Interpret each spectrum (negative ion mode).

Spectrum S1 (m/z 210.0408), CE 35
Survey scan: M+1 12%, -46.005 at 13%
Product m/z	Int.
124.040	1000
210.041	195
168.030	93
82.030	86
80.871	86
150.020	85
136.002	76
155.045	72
Composition C9H8NO5-; not identified further. (p = 1.00). Retention time: 7.2 min.
Annotated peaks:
- 82.030: C4H4NO-
- 124.040: C6H6NO2-
- 150.020: C7H4NO3-
- 168.030: C7H6NO4-
- 210.041: C9H8NO5- precursor

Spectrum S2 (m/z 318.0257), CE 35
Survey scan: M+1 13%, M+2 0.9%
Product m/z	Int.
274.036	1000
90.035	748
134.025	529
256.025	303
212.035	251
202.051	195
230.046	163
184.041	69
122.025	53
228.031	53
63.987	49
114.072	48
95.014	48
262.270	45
C14H8NO8-; most likely C14H9NO8 as [M-H]-. No structure assigned. (p = 0.98). Retention time: 7.3 min.
Annotated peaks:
- 90.035: C6H4N-
- 95.014: C5H3O2-
- 122.025: C6H4NO2-
- 134.025: C7H4NO2-
- 184.041: C11H6NO2-
- 202.051: C11H8NO3-
- 230.046: C12H8NO4-
- 274.036: C13H8NO6-

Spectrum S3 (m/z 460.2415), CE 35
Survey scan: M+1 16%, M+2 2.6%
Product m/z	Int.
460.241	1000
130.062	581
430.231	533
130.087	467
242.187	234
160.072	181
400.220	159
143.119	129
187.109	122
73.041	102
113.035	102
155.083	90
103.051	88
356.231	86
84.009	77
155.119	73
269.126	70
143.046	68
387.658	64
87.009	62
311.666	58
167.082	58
Composition C19H34N5O8-; not identified further. (p = 0.99). Retention time: 7.3 min.
Annotated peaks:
- 73.041: C2H5N2O-
- 84.009: C3H2NO2-
- 87.009: C3H3O3-
- 103.051: C3H7N2O2-
- 113.035: C4H5N2O2-
- 130.062: C4H8N3O2-
- 130.087: C6H12NO2-
- 143.046: C5H7N2O3-
- 143.119: C7H15N2O-
- 155.083: C7H11N2O2-
- 155.119: C8H15N2O-
- 160.072: C5H10N3O3-
- 167.082: C8H11N2O2-
- 187.109: C8H15N2O3-
- 242.187: C12H24N3O2-
- 269.126: C11H17N4O4-
- 356.231: C18H32N2O5-•
- 400.220: C17H30N5O6-
- 430.231: C18H32N5O7-
- 460.241: C19H34N5O8- precursor

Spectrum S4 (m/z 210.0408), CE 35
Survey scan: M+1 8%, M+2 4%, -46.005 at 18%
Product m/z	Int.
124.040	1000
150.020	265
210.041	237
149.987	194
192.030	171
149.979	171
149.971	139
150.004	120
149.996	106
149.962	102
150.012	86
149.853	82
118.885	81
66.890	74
Composition C9H8NO5-; not identified further. (p = 1.00). Retention time: 7.5 min.
Annotated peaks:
- 124.040: C6H6NO2-
- 150.020: C7H4NO3-
- 192.030: C9H6NO4-
- 210.041: C9H8NO5- precursor

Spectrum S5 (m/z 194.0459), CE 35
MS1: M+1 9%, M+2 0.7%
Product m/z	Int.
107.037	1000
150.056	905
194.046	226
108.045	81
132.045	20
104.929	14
Composition C9H8NO4-; not identified further. (p = 1.00). Retention time: 7.3 min.
Annotated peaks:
- 107.037: C6H5NO-•
- 108.045: C6H6NO-
- 150.056: C8H8NO2-
- 194.046: C9H8NO4- precursor

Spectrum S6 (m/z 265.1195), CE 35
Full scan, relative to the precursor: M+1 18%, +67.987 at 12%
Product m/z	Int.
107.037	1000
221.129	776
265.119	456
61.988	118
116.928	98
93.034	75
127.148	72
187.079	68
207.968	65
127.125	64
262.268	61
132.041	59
Composition C13H17N2O4-; not identified further. (p = 0.98). Retention time: 7.2 min.
Annotated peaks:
- 93.034: C6H5O-
- 107.037: C6H5NO-•
- 221.129: C12H17N2O2-
- 265.119: C13H17N2O4- precursor

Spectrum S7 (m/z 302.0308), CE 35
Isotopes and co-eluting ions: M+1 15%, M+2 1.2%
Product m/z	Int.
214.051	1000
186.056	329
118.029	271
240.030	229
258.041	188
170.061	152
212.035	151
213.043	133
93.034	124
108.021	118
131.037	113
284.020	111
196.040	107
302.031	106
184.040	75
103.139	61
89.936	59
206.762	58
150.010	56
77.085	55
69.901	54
C14H8NO7-; most likely C14H9NO7 as [M-H]-. No structure assigned. (p = 0.98). Retention time: 7.3 min.
Annotated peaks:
- 108.021: C6H4O2-•
- 118.029: C7H4NO-
- 131.037: C8H5NO-•
- 170.061: C11H8NO-
- 184.040: C11H6NO2-
- 186.056: C11H8NO2-
- 213.043: C12H7NO3-•
- 214.051: C12H8NO3-
- 258.041: C13H8NO5-
- 302.031: C14H8NO7- precursor

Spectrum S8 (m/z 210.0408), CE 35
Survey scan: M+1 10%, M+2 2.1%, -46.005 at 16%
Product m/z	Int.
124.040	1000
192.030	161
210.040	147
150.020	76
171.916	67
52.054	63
Composition C9H8NO5-; not identified further. (p = 1.00). Retention time: 7.3 min.
Annotated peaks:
- 124.040: C6H6NO2-
- 150.020: C7H4NO3-
- 192.030: C9H6NO4-
- 210.040: C9H8NO5- precursor

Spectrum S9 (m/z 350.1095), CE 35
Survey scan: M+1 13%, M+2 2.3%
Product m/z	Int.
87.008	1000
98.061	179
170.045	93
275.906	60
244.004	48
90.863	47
C13H20NO10-; most likely C13H21NO10 as [M-H]-. No structure assigned. (p = 0.94). Retention time: 7.4 min.
Candidates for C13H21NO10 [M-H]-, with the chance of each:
- N-Acetyl-9-O-acetylneuraminic acid, CC(=O)NC1C(O)CC(O)(C(=O)O)OC1C(O)C(O)COC(C)=O (49%)
- 7-O-Acetyl-N-acetylneuraminic acid, CC(=O)NC1C(O)CC(O)(C(=O)O)OC1C(OC(C)=O)C(O)CO (11%)
- CC(=O)NC1C(OC(C)=O)CC(O)(C(=O)O)OC1C(O)C(O)CO (6%)
- CC(=O)NC1C(O)CC(O)(C(=O)O)OC1C(O)C(CO)OC(C)=O (4%)
- none of these (30%)
Annotated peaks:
- 87.008: C3H3O3-
- 98.061: C5H8NO-
- 170.045: C7H8NO4-

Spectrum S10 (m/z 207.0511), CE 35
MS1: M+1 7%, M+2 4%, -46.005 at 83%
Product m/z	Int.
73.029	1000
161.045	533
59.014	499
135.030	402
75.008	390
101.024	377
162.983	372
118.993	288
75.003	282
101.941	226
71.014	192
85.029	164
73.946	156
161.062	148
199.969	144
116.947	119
Composition C7H11O7-; not identified further. (p = 1.00). Retention time: 7.4 min.
Annotated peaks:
- 59.014: C2H3O2-
- 71.014: C3H3O2-
- 73.029: C3H5O2-
- 75.008: C2H3O3-
- 85.029: C4H5O2-
- 101.024: C4H5O3-
- 135.030: C4H7O5-
- 161.045: C6H9O5-

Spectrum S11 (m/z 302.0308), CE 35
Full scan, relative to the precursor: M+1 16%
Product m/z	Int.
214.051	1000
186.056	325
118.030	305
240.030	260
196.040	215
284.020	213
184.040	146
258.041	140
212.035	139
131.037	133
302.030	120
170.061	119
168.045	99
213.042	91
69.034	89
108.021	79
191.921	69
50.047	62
C14H8NO7-; most likely C14H9NO7 as [M-H]-. No structure assigned. (p = 0.99). Retention time: 7.3 min.
Annotated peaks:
- 118.030: C7H4NO-
- 131.037: C8H5NO-•
- 168.045: C11H6NO-
- 170.061: C11H8NO-
- 184.040: C11H6NO2-
- 186.056: C11H8NO2-
- 214.051: C12H8NO3-
- 258.041: C13H8NO5-
- 302.030: C14H8NO7- precursor

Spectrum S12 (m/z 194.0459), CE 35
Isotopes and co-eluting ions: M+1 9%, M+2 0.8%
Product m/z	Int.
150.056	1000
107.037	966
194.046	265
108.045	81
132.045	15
Composition C9H8NO4-; not identified further. Likely class: Benzene and substituted derivatives. (p = 1.00). Retention time: 7.2 min.
Annotated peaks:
- 107.037: C6H5NO-•
- 108.045: C6H6NO-
- 150.056: C8H8NO2-
- 194.046: C9H8NO4- precursor

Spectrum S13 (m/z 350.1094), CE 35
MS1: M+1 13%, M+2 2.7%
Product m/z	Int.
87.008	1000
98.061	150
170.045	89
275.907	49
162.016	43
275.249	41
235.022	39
C13H20NO10-; most likely C13H21NO10 as [M-H]-. No structure assigned. (p = 0.94). Retention time: 7.3 min.
Candidates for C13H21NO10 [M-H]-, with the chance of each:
- N-Acetyl-9-O-acetylneuraminic acid, CC(=O)NC1C(O)CC(O)(C(=O)O)OC1C(O)C(O)COC(C)=O (49%)
- 7-O-Acetyl-N-acetylneuraminic acid, CC(=O)NC1C(O)CC(O)(C(=O)O)OC1C(OC(C)=O)C(O)CO (11%)
- CC(=O)NC1C(OC(C)=O)CC(O)(C(=O)O)OC1C(O)C(O)CO (6%)
- CC(=O)NC1C(O)CC(O)(C(=O)O)OC1C(O)C(CO)OC(C)=O (4%)
- none of these (30%)
Annotated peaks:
- 87.008: C3H3O3-
- 98.061: C5H8NO-
- 170.045: C7H8NO4-

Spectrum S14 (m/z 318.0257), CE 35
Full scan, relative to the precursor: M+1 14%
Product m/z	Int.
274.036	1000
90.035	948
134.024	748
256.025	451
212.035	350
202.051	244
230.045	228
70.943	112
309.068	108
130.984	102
C14H8NO8-; most likely C14H9NO8 as [M-H]-. No structure assigned. (p = 0.98). Retention time: 7.5 min.
Annotated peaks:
- 90.035: C6H4N-
- 134.024: C7H4NO2-
- 202.051: C11H8NO3-
- 230.045: C12H8NO4-
- 274.036: C13H8NO6-

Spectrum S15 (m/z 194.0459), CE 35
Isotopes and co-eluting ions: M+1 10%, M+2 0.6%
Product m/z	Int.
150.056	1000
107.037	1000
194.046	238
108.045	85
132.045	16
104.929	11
Composition C9H8NO4-; not identified further. (p = 1.00). Retention time: 7.4 min.
Annotated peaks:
- 107.037: C6H5NO-•
- 108.045: C6H6NO-
- 150.056: C8H8NO2-
- 194.046: C9H8NO4- precursor

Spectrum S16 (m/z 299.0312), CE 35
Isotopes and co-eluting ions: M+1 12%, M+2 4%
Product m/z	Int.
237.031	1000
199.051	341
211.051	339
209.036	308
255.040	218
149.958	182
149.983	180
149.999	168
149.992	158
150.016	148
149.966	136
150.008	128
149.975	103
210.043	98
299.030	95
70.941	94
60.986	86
C14H7N2O6-; most likely C14H8N2O6 as [M-H]-. No structure assigned. (p = 0.95). Retention time: 7.3 min.
Candidates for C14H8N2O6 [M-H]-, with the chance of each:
- Cinnabarinic acid, Nc1c(C(=O)O)c2nc3c(C(=O)O)cccc3oc-2cc1=O (50%)
- none of these (50%)
Annotated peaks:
- 199.051: C11H7N2O2-
- 211.051: C12H7N2O2-
- 255.040: C13H7N2O4-
- 299.030: C14H7N2O6- precursor

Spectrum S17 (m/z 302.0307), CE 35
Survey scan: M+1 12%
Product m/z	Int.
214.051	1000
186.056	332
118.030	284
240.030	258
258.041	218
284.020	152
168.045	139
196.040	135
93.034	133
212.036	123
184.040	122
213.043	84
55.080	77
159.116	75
C14H8NO7-; most likely C14H9NO7 as [M-H]-. No structure assigned. (p = 0.98). Retention time: 7.2 min.
Annotated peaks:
- 118.030: C7H4NO-
- 168.045: C11H6NO-
- 184.040: C11H6NO2-
- 186.056: C11H8NO2-
- 214.051: C12H8NO3-
- 258.041: C13H8NO5-

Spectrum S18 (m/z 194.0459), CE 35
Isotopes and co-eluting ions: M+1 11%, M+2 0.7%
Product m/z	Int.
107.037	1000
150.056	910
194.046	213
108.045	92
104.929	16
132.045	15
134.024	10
Composition C9H8NO4-; not identified further. Likely class: Benzene and substituted derivatives. (p = 1.00). Retention time: 7.5 min.
Annotated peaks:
- 107.037: C6H5NO-•
- 108.045: C6H6NO-
- 150.056: C8H8NO2-
- 194.046: C9H8NO4- precursor

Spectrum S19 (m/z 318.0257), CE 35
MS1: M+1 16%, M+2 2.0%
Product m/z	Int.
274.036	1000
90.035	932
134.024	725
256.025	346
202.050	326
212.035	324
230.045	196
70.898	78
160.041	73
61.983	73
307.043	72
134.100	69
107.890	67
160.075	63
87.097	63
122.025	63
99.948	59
C14H8NO8-; most likely C14H9NO8 as [M-H]-. No structure assigned. (p = 0.98). Retention time: 7.4 min.
Annotated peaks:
- 90.035: C6H4N-
- 122.025: C6H4NO2-
- 134.024: C7H4NO2-
- 202.050: C11H8NO3-
- 230.045: C12H8NO4-
- 274.036: C13H8NO6-

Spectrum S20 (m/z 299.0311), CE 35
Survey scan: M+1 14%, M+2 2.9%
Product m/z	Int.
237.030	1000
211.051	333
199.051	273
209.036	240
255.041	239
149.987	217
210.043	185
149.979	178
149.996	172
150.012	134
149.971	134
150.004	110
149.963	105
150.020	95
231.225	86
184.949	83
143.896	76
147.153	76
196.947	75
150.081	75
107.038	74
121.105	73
C14H7N2O6-; most likely C14H8N2O6 as [M-H]-. No structure assigned. Likely class: Diazanaphthalenes. (p = 0.93). Retention time: 7.4 min.
Candidates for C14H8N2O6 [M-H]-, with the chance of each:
- Cinnabarinic acid, Nc1c(C(=O)O)c2nc3c(C(=O)O)cccc3oc-2cc1=O (50%)
- none of these (50%)
Annotated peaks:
- 199.051: C11H7N2O2-
- 211.051: C12H7N2O2-
- 255.041: C13H7N2O4-

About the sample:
Organism or sample type: Homo sapiens
MS platform: Thermo Fusion Tribrid Orbitrap
Study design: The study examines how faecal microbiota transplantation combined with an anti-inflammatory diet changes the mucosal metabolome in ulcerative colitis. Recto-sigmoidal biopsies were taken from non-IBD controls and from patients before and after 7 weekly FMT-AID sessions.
Clinical group: ulcerative colitis
Material: colon biopsy
Treatment: before FMT-AID
This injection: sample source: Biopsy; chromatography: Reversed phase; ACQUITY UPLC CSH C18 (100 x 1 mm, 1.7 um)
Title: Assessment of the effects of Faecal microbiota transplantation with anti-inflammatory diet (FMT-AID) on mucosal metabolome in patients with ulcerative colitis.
